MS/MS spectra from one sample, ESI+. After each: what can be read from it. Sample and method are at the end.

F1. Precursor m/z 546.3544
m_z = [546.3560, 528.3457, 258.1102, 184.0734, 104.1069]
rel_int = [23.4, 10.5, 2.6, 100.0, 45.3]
label = ["precursor", "C28H51NO6P+ (H2O lost)", "", "C5H15NO4P+", "C5H14NO+"]
Best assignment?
lysophosphatidylcholine; LPC 20:3; C28H52NO7P; [M+H]+. Retention time: 435 s.

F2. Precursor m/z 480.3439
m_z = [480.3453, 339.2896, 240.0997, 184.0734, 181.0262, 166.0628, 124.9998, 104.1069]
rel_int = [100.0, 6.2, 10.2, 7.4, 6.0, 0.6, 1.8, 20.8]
label = ["precursor", "C21H39O3+", "C8H19NO5P+", "C5H15NO4P+", "C5H10O5P+", "", "C2H6O4P+", "C5H14NO+"]
What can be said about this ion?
C24H51NO6P+; most likely C24H50NO6P as [M+H]+. No structure assigned. Likely class: Glycerophospholipids. (p = 0.95). Retention time: 487 s.

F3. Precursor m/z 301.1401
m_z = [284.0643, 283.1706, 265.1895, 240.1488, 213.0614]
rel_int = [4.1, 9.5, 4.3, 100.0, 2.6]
label = ["", "", "", "C15H21NaO+•", ""]
Identity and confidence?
C16H22NaO4+; most likely C16H22O4 as [M+Na]+. No structure assigned. Another ion of the same compound would help confirm this. (p = 0.91). Retention time: 378 s.

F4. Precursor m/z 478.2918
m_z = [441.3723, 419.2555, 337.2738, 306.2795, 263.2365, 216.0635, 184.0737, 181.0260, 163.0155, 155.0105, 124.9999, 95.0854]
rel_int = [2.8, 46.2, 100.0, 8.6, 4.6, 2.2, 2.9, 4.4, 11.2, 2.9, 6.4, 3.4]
label = ["", "C21H40O6P+ (C2H5NO lost)", "C21H37O3+", "C20H36NO+", "C18H31O+", "", "", "C5H10O5P+", "C5H8O4P+", "", "", ""]
Which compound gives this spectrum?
lysophosphatidylethanolamine; LPE 18:2; C23H44NO7P; [M+H]+. Retention time: 430 s.

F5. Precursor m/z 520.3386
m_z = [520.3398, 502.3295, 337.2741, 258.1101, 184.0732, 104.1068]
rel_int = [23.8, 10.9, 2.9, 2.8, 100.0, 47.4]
label = ["precursor", "C26H49NO6P+ (H2O lost)", "", "", "C5H15NO4P+", "C5H14NO+"]
Identity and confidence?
Level 3: LPC 18:2 | C26H50NO7P | [M+H]+. Retention time: 415 s.

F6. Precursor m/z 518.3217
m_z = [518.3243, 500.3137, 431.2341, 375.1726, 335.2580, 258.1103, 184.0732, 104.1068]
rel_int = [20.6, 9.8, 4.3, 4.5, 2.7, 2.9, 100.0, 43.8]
label = ["precursor", "C26H47NO6P+ (H2O lost)", "", "", "", "", "C5H15NO4P+", "C5H14NO+"]
Best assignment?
lysophosphatidylcholine; LPC 18:3; C26H48NO7P; [M+H]+. Retention time: 365 s.

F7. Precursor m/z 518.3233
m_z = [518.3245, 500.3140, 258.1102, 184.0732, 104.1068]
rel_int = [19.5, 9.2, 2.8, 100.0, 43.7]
label = ["precursor", "C26H47NO6P+ (H2O lost)", "", "C5H15NO4P+", "C5H14NO+"]
Best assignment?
Lipid: LPC 18:3 (C26H48NO7P, [M+H]+). Retention time: 374 s.

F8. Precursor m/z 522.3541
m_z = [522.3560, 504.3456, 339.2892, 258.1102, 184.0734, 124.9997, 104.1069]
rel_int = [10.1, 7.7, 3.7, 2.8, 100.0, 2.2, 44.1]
label = ["precursor", "C26H51NO6P+ (H2O lost)", "", "", "C5H15NO4P+", "", "C5H14NO+"]
Best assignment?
Fragments are those of a lysophosphatidylcholine. Mass fits LPC 18:1, C26H52NO7P, as [M+H]+. The chain is known only by its carbons and double bonds. Retention time: 476 s.

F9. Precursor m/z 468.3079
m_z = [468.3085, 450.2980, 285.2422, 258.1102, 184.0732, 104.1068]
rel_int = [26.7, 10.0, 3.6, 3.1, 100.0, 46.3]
label = ["precursor", "C22H45NO6P+ (H2O lost)", "", "", "C5H15NO4P+", "C5H14NO+"]
Annotation?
Level 3: LPC 14:0 | C22H46NO7P | [M+H]+. Retention time: 384 s.

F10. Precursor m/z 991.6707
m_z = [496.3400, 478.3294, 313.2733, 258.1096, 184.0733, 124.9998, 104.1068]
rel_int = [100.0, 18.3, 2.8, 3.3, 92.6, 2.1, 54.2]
label = ["C24H51NO7P+", "C24H49NO6P+", "", "", "C5H15NO4P+", "", "C5H14NO+"]
What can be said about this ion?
Composition C48H101N2O14P2+; not identified further. Likely class: Glycerophospholipids. (p = 0.99). Retention time: 460 s.

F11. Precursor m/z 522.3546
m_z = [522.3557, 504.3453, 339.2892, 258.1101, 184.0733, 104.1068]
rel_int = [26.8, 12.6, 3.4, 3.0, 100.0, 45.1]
label = ["precursor", "C26H51NO6P+ (H2O lost)", "", "", "C5H15NO4P+", "C5H14NO+"]
Annotation?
LPC 18:1, C26H52NO7P, [M+H]+; lysophosphatidylcholine by its class-specific fragments. Retention time: 466 s.

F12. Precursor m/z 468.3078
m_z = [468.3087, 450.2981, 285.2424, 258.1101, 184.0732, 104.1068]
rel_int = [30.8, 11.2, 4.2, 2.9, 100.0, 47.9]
label = ["precursor", "C22H45NO6P+ (H2O lost)", "C17H33O3+", "", "C5H15NO4P+", "C5H14NO+"]
Identity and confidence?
LPC 14:0, C22H46NO7P, [M+H]+; lysophosphatidylcholine by its class-specific fragments. Branching and the place of the chain on the backbone are not determined. Retention time: 373 s.

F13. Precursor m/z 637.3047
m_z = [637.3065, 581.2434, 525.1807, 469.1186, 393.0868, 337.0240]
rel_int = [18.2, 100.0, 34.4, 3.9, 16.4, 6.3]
label = ["precursor", "C25H41O15+ (C4H8 lost)", "C21H33O15+", "", "C11H21O15+", "C7H13O15+"]
Identity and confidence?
C29H49O15+ fits the precursor and fragments; [M+H]+ of C29H48O15. Structure not assigned. Retention time: 499 s.

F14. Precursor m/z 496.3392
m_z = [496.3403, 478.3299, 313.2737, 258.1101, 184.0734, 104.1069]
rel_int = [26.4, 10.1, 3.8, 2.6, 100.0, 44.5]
label = ["precursor", "C24H49NO6P+ (H2O lost)", "", "", "C5H15NO4P+", "C5H14NO+"]
Best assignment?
Lipid: LPC 16:0 (C24H50NO7P, [M+H]+). Retention time: 470 s.

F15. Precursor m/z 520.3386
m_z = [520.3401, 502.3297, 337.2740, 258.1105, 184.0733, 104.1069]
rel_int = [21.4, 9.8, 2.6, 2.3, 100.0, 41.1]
label = ["precursor", "C26H49NO6P+ (H2O lost)", "", "", "C5H15NO4P+", "C5H14NO+"]
Best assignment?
[M+H]+ of LPC 18:2, C26H50NO7P (rule-based lipid annotation). Retention time: 424 s.

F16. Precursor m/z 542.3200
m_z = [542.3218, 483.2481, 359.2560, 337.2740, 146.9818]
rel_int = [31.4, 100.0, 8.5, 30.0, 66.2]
label = ["precursor", "C23H41NaO7P+ (C3H9N lost)", "C21H36NaO3+", "C21H37O3+", "C2H5NaO4P+"]
What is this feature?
C26H50NNaO7P+; most likely C26H50NO7P as [M+Na]+. No structure assigned. Likely class: Glycerophospholipids. (p = 0.96). Retention time: 397 s.

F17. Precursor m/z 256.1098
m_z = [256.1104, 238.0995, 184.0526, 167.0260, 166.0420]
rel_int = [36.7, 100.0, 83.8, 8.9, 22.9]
label = ["precursor", "C13H17ClNO+ (H2O lost)", "C9H11ClNO+ (C4H8O lost)", "C9H8ClO+ (C4H11NO lost)", "C9H9ClN+ (C4H10O2 lost)"]
Identity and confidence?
Level 3: C13H18ClNO2 | [M+H]+ | Radafaxine or isomer | CC1NC(C)(C)COC1(O)c1cccc(Cl)c1 Ambiguous: hydroxybupropion (CC(NC(C)(C)CO)C(=O)c1cccc(Cl)c1) fits too. Retention time: 208 s.

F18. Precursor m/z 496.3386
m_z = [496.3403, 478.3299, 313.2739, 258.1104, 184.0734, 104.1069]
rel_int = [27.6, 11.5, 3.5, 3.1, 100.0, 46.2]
label = ["precursor", "C24H49NO6P+ (H2O lost)", "", "", "C5H15NO4P+", "C5H14NO+"]
Identity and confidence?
LPC 16:0, C24H50NO7P, [M+H]+; lysophosphatidylcholine by its class-specific fragments. Retention time: 459 s.

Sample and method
Organism: Homo sapiens
Instrument: LTQ Velos ETD
Study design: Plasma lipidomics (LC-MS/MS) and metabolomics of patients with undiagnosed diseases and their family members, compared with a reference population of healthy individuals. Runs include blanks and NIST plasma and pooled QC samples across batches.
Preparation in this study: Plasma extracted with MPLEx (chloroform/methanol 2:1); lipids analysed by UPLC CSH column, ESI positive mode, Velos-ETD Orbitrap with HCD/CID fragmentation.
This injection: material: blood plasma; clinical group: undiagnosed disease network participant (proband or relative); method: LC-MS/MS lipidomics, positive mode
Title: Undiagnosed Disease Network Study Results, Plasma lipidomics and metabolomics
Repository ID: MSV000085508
